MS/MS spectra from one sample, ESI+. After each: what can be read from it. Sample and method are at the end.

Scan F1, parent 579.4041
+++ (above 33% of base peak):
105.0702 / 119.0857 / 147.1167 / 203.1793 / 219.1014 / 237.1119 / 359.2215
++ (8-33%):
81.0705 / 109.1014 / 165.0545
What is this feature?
Tentative composition C37H55O5+. (p = 0.78). CE 27.5.
Annotated peaks: m/z 81.0705 C6H9+; m/z 105.0702 C8H9+; m/z 109.1014 C8H13+; m/z 119.0857 C9H11+; m/z 147.1167 C11H15+; m/z 165.0545 C9H9O3+; m/z 203.1793 C15H23+; m/z 219.1014 C13H15O3+; m/z 237.1119 C13H17O4+; m/z 359.2215 C22H31O4+

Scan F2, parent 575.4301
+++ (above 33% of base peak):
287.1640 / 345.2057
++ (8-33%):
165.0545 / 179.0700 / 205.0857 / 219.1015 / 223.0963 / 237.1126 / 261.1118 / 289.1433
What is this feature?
Tentative composition C35H59O6+. (p = 0.83). CE 27.5.
Annotated peaks: m/z 165.0545 C9H9O3+; m/z 179.0700 C10H11O3+; m/z 205.0857 C12H13O3+; m/z 219.1015 C13H15O3+; m/z 223.0963 C12H15O4+; m/z 237.1126 C13H17O4+; m/z 261.1118 C15H17O4+; m/z 287.1640 C18H23O3+; m/z 289.1433 C17H21O4+; m/z 345.2057 C21H29O4+

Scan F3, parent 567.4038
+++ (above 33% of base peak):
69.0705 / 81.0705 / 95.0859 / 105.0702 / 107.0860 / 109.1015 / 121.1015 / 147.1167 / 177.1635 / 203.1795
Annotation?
The ion is C36H55O5+. (p = 0.98). CE 27.5.
Annotated peaks: m/z 69.0705 C5H9+; m/z 81.0705 C6H9+; m/z 95.0859 C7H11+; m/z 105.0702 C8H9+; m/z 107.0860 C8H11+; m/z 109.1015 C8H13+; m/z 121.1015 C9H13+; m/z 147.1167 C11H15+; m/z 177.1635 C13H21+; m/z 203.1795 C15H23+

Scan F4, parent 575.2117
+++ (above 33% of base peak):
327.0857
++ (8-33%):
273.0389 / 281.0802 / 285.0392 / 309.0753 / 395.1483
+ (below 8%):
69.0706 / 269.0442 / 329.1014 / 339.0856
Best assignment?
Tentative composition C29H35O12+. (p = 0.90). CE 27.5.
Annotated peaks: m/z 69.0706 C5H9+; m/z 269.0442 C15H9O5+; m/z 273.0389 C14H9O6+; m/z 281.0802 C17H13O4+; m/z 285.0392 C15H9O6+; m/z 309.0753 C18H13O5+; m/z 327.0857 C18H15O6+; m/z 329.1014 C18H17O6+; m/z 339.0856 C19H15O6+; m/z 395.1483 C23H23O6+

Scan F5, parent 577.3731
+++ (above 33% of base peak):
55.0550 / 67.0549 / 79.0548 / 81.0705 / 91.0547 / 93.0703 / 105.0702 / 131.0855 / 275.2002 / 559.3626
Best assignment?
The ion is C33H53O8+. (p = 0.96). CE 27.5.
Annotated peaks: m/z 55.0550 C4H7+; m/z 67.0549 C5H7+; m/z 79.0548 C6H7+; m/z 81.0705 C6H9+; m/z 91.0547 C7H7+; m/z 93.0703 C7H9+; m/z 105.0702 C8H9+; m/z 131.0855 C10H11+; m/z 275.2002 C18H27O2+; m/z 559.3626 C33H51O7+ (H2O lost)

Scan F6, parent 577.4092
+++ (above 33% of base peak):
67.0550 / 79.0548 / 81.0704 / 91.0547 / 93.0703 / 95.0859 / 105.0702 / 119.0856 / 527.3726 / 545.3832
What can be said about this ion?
Ion C34H57O7+, likely [M+H]+ of C34H56O7; structure open. (p = 0.76). CE 27.5.
Annotated peaks: m/z 67.0550 C5H7+; m/z 79.0548 C6H7+; m/z 81.0704 C6H9+; m/z 91.0547 C7H7+; m/z 93.0703 C7H9+; m/z 95.0859 C7H11+; m/z 105.0702 C8H9+; m/z 119.0856 C9H11+; m/z 527.3726 C33H51O5+ (CH6O2 lost); m/z 545.3832 C33H53O6+ (CH4O lost)

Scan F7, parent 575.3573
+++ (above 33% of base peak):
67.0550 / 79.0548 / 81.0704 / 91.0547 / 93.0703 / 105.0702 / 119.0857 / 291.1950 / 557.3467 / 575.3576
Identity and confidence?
The ion is C33H51O8+. (p = 0.93). CE 27.5.
Annotated peaks: m/z 67.0550 C5H7+; m/z 79.0548 C6H7+; m/z 81.0704 C6H9+; m/z 91.0547 C7H7+; m/z 93.0703 C7H9+; m/z 105.0702 C8H9+; m/z 119.0857 C9H11+; m/z 291.1950 C18H27O3+; m/z 557.3467 C33H49O7+ (H2O lost); m/z 575.3576 C33H51O8+ (precursor)

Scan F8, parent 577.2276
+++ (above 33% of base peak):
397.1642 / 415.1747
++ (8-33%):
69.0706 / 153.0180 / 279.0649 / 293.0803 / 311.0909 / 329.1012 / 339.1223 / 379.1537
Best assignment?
The ion is C29H37O12+. (p = 0.97). CE 27.5.
Annotated peaks: m/z 69.0706 C5H9+; m/z 153.0180 C7H5O4+; m/z 279.0649 C17H11O4+; m/z 293.0803 C18H13O4+; m/z 311.0909 C18H15O5+; m/z 329.1012 C18H17O6+; m/z 339.1223 C20H19O5+; m/z 379.1537 C23H23O5+; m/z 397.1642 C23H25O6+; m/z 415.1747 C23H27O7+

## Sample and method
Organism listed for the study: Hypericum longistylum
Acquired on: Q Exactive
Title: Reference metabolome of Hypericum longistylum, several tissues, redundant spectra removed
